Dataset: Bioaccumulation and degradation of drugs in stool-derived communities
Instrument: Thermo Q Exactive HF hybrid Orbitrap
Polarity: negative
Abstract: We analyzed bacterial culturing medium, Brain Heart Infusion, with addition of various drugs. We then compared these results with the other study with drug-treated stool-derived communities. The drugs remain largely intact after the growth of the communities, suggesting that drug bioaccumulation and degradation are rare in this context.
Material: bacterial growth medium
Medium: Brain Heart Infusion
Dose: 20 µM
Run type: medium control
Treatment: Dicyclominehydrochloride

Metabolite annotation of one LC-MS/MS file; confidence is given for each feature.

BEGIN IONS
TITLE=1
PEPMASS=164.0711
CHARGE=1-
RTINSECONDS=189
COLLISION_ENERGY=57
56.083 8
72.008 29 C2H2NO2- (loss of C7H8)
81.042 7
140.945 7
147.045 100 C9H7O2- (loss of NH3)
164.071 57 C9H10NO2- precursor
END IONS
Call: Likely formula C9H11NO2 ([M-H]-, ion C9H10NO2-).
Candidates for C9H11NO2 [M-H]-, with the chance of each: Phenylalanine, NC(Cc1ccccc1)C(=O)O 16% | not listed 84%

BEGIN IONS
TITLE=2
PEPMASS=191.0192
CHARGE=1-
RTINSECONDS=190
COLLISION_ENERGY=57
57.034 6 C3H5O-
67.018 2
85.029 26 C4H5O2-
87.008 41 C3H3O3-
102.948 3
111.008 100 C5H3O3- (loss of CH4O4)
111.030 2
129.018 7 C5H5O4- (loss of CH2O3)
173.008 3 C6H5O6- (loss of H2O)
191.019 24 C6H7O7- precursor
END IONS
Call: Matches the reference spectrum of Citric acid. Formula C6H8O7, ion [M-H]-, structure O=C(O)CC(O)(CC(=O)O)C(=O)O. A positional isomer or stereoisomer could give the same spectrum. (Organic acids and derivatives > Carboxylic acids and derivatives)

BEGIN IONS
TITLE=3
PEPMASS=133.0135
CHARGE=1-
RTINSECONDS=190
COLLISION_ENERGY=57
56.922 27
71.013 73 C3H3O2- (loss of CH2O3)
115.003 100 C4H3O4- (loss of H2O)
133.013 52 C4H5O5- precursor
END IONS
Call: Composition C4H5O5-; not identified further.

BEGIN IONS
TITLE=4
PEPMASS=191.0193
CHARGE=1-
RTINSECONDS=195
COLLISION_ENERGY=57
57.033 4 C3H5O-
85.029 24 C4H5O2-
87.008 38 C3H3O3-
102.948 5
111.008 100 C5H3O3- (loss of CH4O4)
129.018 7 C5H5O4- (loss of CH2O3)
130.998 2 C4H3O5- (*C(O)(CC(=O)O)C(=O)O)
173.009 3 C6H5O6- (loss of H2O)
191.019 26 C6H7O7- precursor
END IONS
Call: [M-H]-, C6H8O7, O=C(O)CC(O)(CC(=O)O)C(=O)O, Citric acid [level 2] A positional isomer or stereoisomer could give the same spectrum. Compound class: Organic acids and derivatives > Carboxylic acids and derivatives.

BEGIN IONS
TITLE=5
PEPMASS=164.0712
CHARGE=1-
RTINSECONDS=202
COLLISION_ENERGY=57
61.987 9
72.008 47 C2H2NO2- (loss of C7H8)
147.044 100 C9H7O2- (loss of NH3)
164.071 83 C9H10NO2- precursor
END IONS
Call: C9H11NO2, seen as [M-H]-; assigned to Phenylalanine, NC(Cc1ccccc1)C(=O)O. Likely class: Carboxylic acids and derivatives.
Candidates for C9H11NO2 [M-H]-, with the chance of each: Phenylalanine, NC(Cc1ccccc1)C(=O)O 97% | not listed 3%

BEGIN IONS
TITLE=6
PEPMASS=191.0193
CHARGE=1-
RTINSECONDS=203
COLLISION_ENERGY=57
57.034 6 C3H5O-
85.029 24 C4H5O2-
87.008 46 C3H3O3-
102.948 7
111.008 100 C5H3O3- (loss of CH4O4)
129.019 5 C5H5O4- (loss of CH2O3)
191.019 20 C6H7O7- precursor
END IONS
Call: Level 2: Citric acid | C6H8O7 | [M-H]- | O=C(O)CC(O)(CC(=O)O)C(=O)O. Class: Organic acids and derivatives / Carboxylic acids and derivatives.

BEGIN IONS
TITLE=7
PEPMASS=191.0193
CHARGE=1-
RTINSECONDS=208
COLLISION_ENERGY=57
57.034 5 C3H5O-
85.029 27 C4H5O2-
87.008 42 C3H3O3-
102.948 7
111.008 100 C5H3O3- (loss of CH4O4)
129.018 5 C5H5O4- (loss of CH2O3)
146.938 2
173.008 3 C6H5O6- (loss of H2O)
191.019 23 C6H7O7- precursor
END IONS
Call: Putatively Citric acid (C6H8O7, [M-H]-): O=C(O)CC(O)(CC(=O)O)C(=O)O. Class: Organic acids and derivatives / Carboxylic acids and derivatives.

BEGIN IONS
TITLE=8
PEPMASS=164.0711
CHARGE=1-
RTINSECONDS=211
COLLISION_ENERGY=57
72.008 36 C2H2NO2- (loss of C7H8)
104.077 8
134.893 8
147.044 100 C9H7O2- (loss of NH3)
164.071 79 C9H10NO2- precursor
END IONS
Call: Likely formula C9H11NO2 ([M-H]-, ion C9H10NO2-).
Candidates for C9H11NO2 [M-H]-, with the chance of each: Phenylalanine, NC(Cc1ccccc1)C(=O)O 36% | not listed 64%
